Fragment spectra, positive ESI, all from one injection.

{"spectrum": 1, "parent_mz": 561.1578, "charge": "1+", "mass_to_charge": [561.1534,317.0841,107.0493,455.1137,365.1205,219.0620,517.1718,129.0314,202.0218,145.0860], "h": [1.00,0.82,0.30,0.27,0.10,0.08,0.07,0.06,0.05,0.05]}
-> No confident match or formula. Retention time: 285 s.

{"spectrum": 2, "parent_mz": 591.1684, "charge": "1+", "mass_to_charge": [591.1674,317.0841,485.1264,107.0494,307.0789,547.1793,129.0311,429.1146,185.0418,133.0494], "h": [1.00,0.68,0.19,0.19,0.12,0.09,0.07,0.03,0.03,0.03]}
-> Likely formula C26H32O14 ([M+Na]+, ion C26H32NaO14+). Estimated probability 0.98. Retention time: 287 s.
Fragment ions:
591.1674: precursor
547.1793: C25H32NaO12+ (loss of CO2)
485.1264: C19H26NaO13+
317.0841: C11H18NaO9+
307.0789: C13H16NaO7+
185.0418: C6H10NaO5+
133.0494: C5H9O4+
129.0311: C7H6NaO+
107.0494: C7H7O+

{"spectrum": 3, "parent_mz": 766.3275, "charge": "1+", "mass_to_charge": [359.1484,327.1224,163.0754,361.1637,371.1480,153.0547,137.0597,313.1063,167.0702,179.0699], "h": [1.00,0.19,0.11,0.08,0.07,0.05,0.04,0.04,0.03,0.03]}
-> Likely formula C37H48O16 ([M+NH4]+, ion C37H52NO16+). Class: 2-arylbenzofuran flavonoids. Estimated probability 0.98. Retention time: 289 s.
Fragment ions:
359.1484: C20H23O6+
327.1224: C19H19O5+
163.0754: C10H11O2+
153.0547: C8H9O3+
137.0597: C8H9O2+

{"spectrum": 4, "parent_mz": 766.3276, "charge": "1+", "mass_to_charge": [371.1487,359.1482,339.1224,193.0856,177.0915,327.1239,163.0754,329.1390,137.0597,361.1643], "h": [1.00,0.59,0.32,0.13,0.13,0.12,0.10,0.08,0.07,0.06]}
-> Likely formula C37H48O16 ([M+NH4]+, ion C37H52NO16+). Class: 2-arylbenzofuran flavonoids. Estimated probability 0.94. Retention time: 291 s.
Fragment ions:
371.1487: C21H23O6+
361.1643: C20H25O6+
339.1224: C20H19O5+
329.1390: C19H21O5+
327.1239: C19H19O5+
193.0856: C11H13O3+
177.0915: C11H13O2+
163.0754: C10H11O2+
137.0597: C8H9O2+

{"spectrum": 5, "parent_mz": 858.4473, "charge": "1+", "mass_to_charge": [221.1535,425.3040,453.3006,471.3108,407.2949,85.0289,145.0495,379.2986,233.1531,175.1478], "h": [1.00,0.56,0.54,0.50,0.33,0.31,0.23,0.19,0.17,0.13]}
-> Likely formula C42H64O17 ([M+NH4]+, ion C42H68NO17+). Estimated probability 0.99. Retention time: 294 s.
Fragment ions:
471.3108: C29H43O5+
453.3006: C29H41O4+
407.2949: C28H39O2+
221.1535: C14H21O2+
175.1478: C13H19+
145.0495: C6H9O4+
85.0289: C4H5O2+

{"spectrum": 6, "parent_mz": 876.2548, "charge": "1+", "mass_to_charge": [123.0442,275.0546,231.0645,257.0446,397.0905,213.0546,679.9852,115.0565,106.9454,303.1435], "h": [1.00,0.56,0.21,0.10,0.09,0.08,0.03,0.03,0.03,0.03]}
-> Unknown. Retention time: 296 s.

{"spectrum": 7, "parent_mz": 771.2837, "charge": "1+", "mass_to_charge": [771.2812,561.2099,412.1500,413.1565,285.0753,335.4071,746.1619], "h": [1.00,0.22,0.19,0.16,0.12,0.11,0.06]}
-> No confident match or formula. Retention time: 296 s.

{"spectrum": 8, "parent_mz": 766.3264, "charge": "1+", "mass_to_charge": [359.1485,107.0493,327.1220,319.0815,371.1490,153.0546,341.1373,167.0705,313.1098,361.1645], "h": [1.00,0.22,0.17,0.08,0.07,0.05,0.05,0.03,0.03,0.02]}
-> Likely formula C37H48O16 ([M+NH4]+, ion C37H52NO16+). Class: 2-arylbenzofuran flavonoids. Estimated probability 0.95. Retention time: 296 s.
Fragment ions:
371.1490: C21H23O6+
359.1485: C20H23O6+
319.0815: C16H15O7+
153.0546: C8H9O3+
107.0493: C7H7O+

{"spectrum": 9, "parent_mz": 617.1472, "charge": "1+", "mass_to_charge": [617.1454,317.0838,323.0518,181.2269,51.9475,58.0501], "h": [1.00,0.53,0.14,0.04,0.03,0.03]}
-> Unknown. Retention time: 296 s.

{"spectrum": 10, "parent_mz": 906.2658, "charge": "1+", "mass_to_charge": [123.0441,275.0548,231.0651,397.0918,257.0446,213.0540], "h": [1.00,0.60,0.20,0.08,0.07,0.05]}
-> Unknown. Retention time: 297 s.

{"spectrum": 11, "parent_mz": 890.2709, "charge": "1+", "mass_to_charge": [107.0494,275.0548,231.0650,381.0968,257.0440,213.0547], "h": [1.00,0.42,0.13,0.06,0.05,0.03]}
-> No confident match or formula. Retention time: 299 s.

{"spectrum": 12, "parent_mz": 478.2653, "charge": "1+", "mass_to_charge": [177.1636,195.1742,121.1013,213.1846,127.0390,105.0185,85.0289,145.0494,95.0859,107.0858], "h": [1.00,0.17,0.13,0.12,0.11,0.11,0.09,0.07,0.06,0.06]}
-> Likely formula C22H36O10 ([M+NH4]+, ion C22H40NO10+). Estimated probability 0.99. Retention time: 299 s.
Fragment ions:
213.1846: C13H25O2+
195.1742: C13H23O+
177.1636: C13H21+
145.0494: C6H9O4+
127.0390: C6H7O3+
121.1013: C9H13+
107.0858: C8H11+
105.0185: C3H5O4+
95.0859: C7H11+
85.0289: C4H5O2+

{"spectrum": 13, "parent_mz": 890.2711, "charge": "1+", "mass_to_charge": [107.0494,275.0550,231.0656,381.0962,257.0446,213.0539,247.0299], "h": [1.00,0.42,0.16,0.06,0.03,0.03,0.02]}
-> Unassigned. Retention time: 300 s.

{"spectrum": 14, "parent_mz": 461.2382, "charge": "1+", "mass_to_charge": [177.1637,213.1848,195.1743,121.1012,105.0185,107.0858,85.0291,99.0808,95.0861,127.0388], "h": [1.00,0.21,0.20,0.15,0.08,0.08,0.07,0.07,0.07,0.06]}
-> Composition C22H37O10+; not identified further. Estimated probability 1.00. Retention time: 301 s.
Fragment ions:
213.1848: C13H25O2+
195.1743: C13H23O+
177.1637: C13H21+
127.0388: C6H7O3+
121.1012: C9H13+
107.0858: C8H11+
105.0185: C3H5O4+
99.0808: C6H11O+
95.0861: C7H11+
85.0291: C4H5O2+

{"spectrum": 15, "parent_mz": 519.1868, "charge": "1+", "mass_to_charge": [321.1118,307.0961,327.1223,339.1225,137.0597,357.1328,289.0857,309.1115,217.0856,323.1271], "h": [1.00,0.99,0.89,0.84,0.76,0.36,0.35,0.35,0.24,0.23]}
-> Composition C26H31O11+; not identified further. Estimated probability 0.98. Retention time: 305 s.
Fragment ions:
357.1328: C20H21O6+
339.1225: C20H19O5+
327.1223: C19H19O5+
321.1118: C20H17O4+
307.0961: C19H15O4+
217.0856: C13H13O3+
137.0597: C8H9O2+

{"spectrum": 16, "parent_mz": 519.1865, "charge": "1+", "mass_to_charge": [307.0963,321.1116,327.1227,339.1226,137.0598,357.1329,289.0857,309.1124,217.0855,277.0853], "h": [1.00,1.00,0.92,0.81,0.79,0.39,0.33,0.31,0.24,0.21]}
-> Composition C26H31O11+; not identified further. Estimated probability 0.98. Retention time: 306 s.
Fragment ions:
357.1329: C20H21O6+
339.1226: C20H19O5+
327.1227: C19H19O5+
321.1116: C20H17O4+
309.1124: C19H17O4+
307.0963: C19H15O4+
137.0598: C8H9O2+

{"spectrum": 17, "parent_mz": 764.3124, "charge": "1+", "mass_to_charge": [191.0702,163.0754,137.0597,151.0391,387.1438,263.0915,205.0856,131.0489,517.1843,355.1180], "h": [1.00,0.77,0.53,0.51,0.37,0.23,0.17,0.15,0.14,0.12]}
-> Likely formula C37H46O16 ([M+NH4]+, ion C37H50NO16+). Class: Lignan glycosides. Estimated probability 1.00. Retention time: 307 s.
Fragment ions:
387.1438: C21H23O7+
355.1180: C20H19O6+
263.0915: C14H15O5+
205.0856: C12H13O3+
191.0702: C11H11O3+
163.0754: C10H11O2+
151.0391: C8H7O3+
137.0597: C8H9O2+
131.0489: C9H7O+

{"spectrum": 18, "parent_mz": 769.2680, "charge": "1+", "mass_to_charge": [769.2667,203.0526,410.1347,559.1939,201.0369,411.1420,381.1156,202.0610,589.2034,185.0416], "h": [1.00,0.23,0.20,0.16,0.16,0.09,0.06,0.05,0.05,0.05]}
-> Likely formula C37H46O16 ([M+Na]+, ion C37H46NaO16+). Class: Lignan glycosides. Estimated probability 0.93. Retention time: 314 s.
Fragment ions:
769.2667: precursor
559.1939: C30H32NaO9+
411.1420: C21H24NaO7+
410.1347: C21H23NaO7+•
381.1156: C16H22NaO9+
203.0526: C6H12NaO6+
202.0610: C10H11NaO3+•
201.0369: C6H10NaO6+

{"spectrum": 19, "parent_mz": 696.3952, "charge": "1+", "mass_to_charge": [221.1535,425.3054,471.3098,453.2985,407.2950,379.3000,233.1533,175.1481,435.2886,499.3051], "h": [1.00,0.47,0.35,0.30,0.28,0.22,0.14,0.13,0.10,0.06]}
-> Likely formula C36H54O12 ([M+NH4]+, ion C36H58NO12+). Estimated probability 1.00. Retention time: 319 s.
Fragment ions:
499.3051: C30H43O6+
471.3098: C29H43O5+
425.3054: C28H41O3+
407.2950: C28H39O2+
379.3000: C27H39O+
233.1533: C15H21O2+
221.1535: C14H21O2+
175.1481: C13H19+

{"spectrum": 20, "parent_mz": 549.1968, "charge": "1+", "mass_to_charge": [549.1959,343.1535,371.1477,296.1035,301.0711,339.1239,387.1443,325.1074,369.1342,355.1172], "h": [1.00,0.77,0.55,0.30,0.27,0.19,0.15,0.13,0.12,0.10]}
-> Composition C27H33O12+; not identified further. Estimated probability 0.97. Retention time: 319 s.
Fragment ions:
549.1959: precursor
387.1443: C21H23O7+
369.1342: C21H21O6+
355.1172: C20H19O6+
343.1535: C20H23O5+
339.1239: C20H19O5+
325.1074: C19H17O5+
301.0711: C16H13O6+

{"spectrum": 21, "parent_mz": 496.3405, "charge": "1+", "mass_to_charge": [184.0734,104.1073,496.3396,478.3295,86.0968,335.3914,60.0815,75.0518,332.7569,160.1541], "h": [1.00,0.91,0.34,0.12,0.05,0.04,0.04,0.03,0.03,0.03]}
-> [M+H]+ of LPC 16:0, C24H50NO7P (rule-based lipid annotation). Retention time: 321 s.
Fragment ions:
496.3396: precursor
478.3295: C24H49NO6P+ (loss of H2O)
184.0734: C5H15NO4P+
104.1073: C5H14NO+
86.0968: C5H12N+

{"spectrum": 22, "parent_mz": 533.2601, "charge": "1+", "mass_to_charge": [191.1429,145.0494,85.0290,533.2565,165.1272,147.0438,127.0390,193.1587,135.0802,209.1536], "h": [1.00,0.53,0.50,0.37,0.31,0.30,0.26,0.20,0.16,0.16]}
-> Composition C25H41O12+; not identified further. Estimated probability 0.98. Retention time: 322 s.
Fragment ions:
533.2565: precursor
209.1536: C13H21O2+
193.1587: C13H21O+
191.1429: C13H19O+
165.1272: C11H17O+
147.0438: C9H7O2+
145.0494: C6H9O4+
135.0802: C9H11O+
127.0390: C6H7O3+
85.0290: C4H5O2+

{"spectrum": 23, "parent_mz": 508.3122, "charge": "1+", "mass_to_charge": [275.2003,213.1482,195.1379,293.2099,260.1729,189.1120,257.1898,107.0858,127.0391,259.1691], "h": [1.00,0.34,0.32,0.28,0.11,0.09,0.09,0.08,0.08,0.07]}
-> Likely formula C24H42O10 ([M+NH4]+, ion C24H46NO10+). Estimated probability 0.94. Retention time: 323 s.
Fragment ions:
275.2003: C18H27O2+
259.1691: C17H23O2+
257.1898: C18H25O+
213.1482: C12H21O3+
195.1379: C12H19O2+
189.1120: C9H17O4+
127.0391: C6H7O3+
107.0858: C8H11+

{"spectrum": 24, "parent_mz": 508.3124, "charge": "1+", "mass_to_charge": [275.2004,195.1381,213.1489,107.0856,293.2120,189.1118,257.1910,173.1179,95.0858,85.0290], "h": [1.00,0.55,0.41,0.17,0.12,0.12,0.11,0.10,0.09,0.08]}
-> Likely formula C24H42O10 ([M+NH4]+, ion C24H46NO10+). Estimated probability 0.93. Retention time: 324 s.
Fragment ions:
275.2004: C18H27O2+
257.1910: C18H25O+
213.1489: C12H21O3+
195.1381: C12H19O2+
189.1118: C9H17O4+
173.1179: C9H17O3+
107.0856: C8H11+
95.0858: C7H11+
85.0290: C4H5O2+

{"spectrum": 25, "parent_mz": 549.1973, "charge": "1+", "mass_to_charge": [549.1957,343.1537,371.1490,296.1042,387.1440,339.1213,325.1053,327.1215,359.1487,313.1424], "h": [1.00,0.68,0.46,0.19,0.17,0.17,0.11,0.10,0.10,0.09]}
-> Composition C27H33O12+; not identified further. Estimated probability 0.97. Retention time: 324 s.
Fragment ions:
549.1957: precursor
387.1440: C21H23O7+
371.1490: C21H23O6+
359.1487: C20H23O6+
343.1537: C20H23O5+
296.1042: C18H16O4+•

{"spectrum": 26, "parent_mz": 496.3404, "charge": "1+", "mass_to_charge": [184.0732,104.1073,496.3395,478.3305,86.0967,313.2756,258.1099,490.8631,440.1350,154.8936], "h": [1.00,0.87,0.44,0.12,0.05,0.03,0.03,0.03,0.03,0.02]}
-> Level 3: LPC 16:0 | C24H50NO7P | [M+H]+. Retention time: 326 s.
Fragment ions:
496.3395: precursor
478.3305: C24H49NO6P+ (loss of H2O)
184.0732: C5H15NO4P+
104.1073: C5H14NO+
86.0967: C5H12N+

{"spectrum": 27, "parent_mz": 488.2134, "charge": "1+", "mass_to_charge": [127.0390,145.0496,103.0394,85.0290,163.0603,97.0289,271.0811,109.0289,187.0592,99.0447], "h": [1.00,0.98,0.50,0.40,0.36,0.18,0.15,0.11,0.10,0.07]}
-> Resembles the [M+NH4]+ spectrum of 2-(hydroxymethyl)-6-[[3,4,5-trihydroxy-6-(4-prop-2-enylphenoxy)oxan-2-yl]methoxy]oxane-3,4,5-triol (C=CCc1ccc(OC2OC(COC3OC(CO)C(O)C(O)C3O)C(O)C(O)C2O)cc1, m/z 476.2126); the precursor differs by +C. Formula C22H30O11, [M+NH4]+. The link is tentative. Retention time: 327 s.
Fragment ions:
271.0811: C12H15O7+
163.0603: C6H11O5+
145.0496: C6H9O4+
127.0390: C6H7O3+
109.0289: C6H5O2+
103.0394: C4H7O3+
99.0447: C5H7O2+
97.0289: C5H5O2+
85.0290: C4H5O2+

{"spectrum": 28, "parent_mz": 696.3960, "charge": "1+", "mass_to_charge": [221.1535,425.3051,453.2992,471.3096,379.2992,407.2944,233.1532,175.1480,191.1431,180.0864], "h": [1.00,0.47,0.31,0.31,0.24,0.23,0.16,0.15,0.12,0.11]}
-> Likely formula C36H54O12 ([M+NH4]+, ion C36H58NO12+). Estimated probability 1.00. Retention time: 327 s.
Fragment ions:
453.2992: C29H41O4+
425.3051: C28H41O3+
407.2944: C28H39O2+
379.2992: C27H39O+
221.1535: C14H21O2+
191.1431: C13H19O+
180.0864: C6H14NO5+
175.1480: C13H19+

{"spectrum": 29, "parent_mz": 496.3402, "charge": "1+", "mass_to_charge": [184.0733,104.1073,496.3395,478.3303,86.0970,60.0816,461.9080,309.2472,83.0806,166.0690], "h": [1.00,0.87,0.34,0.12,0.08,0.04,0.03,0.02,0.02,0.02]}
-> lysophosphatidylcholine; LPC 16:0; C24H50NO7P; [M+H]+. Retention time: 328 s.
Fragment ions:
496.3395: precursor
478.3303: C24H49NO6P+ (loss of H2O)
184.0733: C5H15NO4P+
104.1073: C5H14NO+
86.0970: C5H12N+

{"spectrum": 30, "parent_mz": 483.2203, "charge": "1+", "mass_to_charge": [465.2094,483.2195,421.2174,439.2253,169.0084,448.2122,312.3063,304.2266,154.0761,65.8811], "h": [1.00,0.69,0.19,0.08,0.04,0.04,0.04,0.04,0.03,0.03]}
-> Unknown. Retention time: 329 s.

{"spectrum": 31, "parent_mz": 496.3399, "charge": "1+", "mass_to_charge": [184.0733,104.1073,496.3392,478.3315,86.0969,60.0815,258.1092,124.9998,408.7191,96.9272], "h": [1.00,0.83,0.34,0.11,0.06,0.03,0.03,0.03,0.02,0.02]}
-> Fragments are those of a lysophosphatidylcholine. Mass fits LPC 16:0, C24H50NO7P, as [M+H]+. The spectrum gives chain length, not branching or attachment site. Retention time: 330 s.
Fragment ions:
496.3392: precursor
478.3315: C24H49NO6P+ (loss of H2O)
184.0733: C5H15NO4P+
104.1073: C5H14NO+
86.0969: C5H12N+

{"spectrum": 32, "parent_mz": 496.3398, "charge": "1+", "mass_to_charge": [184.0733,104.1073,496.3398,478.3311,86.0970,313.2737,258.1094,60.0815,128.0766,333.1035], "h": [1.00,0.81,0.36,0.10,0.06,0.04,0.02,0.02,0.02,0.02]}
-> Lipid: LPC 16:0 (C24H50NO7P, [M+H]+). Retention time: 331 s.
Fragment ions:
496.3398: precursor
478.3311: C24H49NO6P+ (loss of H2O)
184.0733: C5H15NO4P+
104.1073: C5H14NO+
86.0970: C5H12N+

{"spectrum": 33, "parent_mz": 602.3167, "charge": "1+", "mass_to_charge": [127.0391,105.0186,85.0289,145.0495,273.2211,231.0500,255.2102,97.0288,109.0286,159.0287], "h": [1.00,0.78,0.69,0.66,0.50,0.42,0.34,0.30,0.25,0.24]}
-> Likely formula C29H44O12 ([M+NH4]+, ion C29H48NO12+). Estimated probability 0.98. Retention time: 332 s.
Fragment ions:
273.2211: C19H29O+
231.0500: C9H11O7+
159.0287: C6H7O5+
145.0495: C6H9O4+
127.0391: C6H7O3+
109.0286: C6H5O2+
105.0186: C3H5O4+
97.0288: C5H5O2+
85.0289: C4H5O2+

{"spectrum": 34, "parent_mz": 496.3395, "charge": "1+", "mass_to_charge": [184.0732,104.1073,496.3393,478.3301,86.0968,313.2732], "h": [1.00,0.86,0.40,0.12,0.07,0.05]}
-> Lipid: LPC 16:0 (C24H50NO7P, [M+H]+). Retention time: 333 s.
Fragment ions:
496.3393: precursor
478.3301: C24H49NO6P+ (loss of H2O)
184.0732: C5H15NO4P+
104.1073: C5H14NO+
86.0968: C5H12N+

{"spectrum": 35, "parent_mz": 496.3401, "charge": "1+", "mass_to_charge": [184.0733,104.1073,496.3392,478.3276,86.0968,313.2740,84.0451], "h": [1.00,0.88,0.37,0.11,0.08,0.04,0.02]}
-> Level 3: LPC 16:0 | C24H50NO7P | [M+H]+. The spectrum gives chain length, not branching or attachment site. Retention time: 334 s.
Fragment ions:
496.3392: precursor
184.0733: C5H15NO4P+
104.1073: C5H14NO+
86.0968: C5H12N+

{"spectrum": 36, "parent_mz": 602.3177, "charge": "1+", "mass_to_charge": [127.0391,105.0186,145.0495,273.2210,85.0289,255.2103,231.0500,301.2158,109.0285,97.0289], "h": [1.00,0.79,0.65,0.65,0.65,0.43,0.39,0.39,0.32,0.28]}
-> Likely formula C29H44O12 ([M+NH4]+, ion C29H48NO12+). Estimated probability 0.98. Retention time: 335 s.
Fragment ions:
301.2158: C20H29O2+
273.2210: C19H29O+
255.2103: C19H27+
231.0500: C9H11O7+
145.0495: C6H9O4+
127.0391: C6H7O3+
109.0285: C6H5O2+
105.0186: C3H5O4+
97.0289: C5H5O2+
85.0289: C4H5O2+

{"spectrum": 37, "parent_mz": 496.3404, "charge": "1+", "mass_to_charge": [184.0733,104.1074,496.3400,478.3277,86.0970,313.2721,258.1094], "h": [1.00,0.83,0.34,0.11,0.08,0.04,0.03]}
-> lysophosphatidylcholine; LPC 16:0; C24H50NO7P; [M+H]+. Retention time: 335 s.
Fragment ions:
496.3400: precursor
184.0733: C5H15NO4P+
104.1074: C5H14NO+
86.0970: C5H12N+

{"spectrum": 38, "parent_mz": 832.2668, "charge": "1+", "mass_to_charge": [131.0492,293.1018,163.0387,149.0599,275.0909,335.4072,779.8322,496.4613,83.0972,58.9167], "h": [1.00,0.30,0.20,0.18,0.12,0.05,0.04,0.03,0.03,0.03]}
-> Unassigned. Retention time: 335 s.

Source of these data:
Organism or sample type: Origanum
MS platform: Orbitrap Fusion
This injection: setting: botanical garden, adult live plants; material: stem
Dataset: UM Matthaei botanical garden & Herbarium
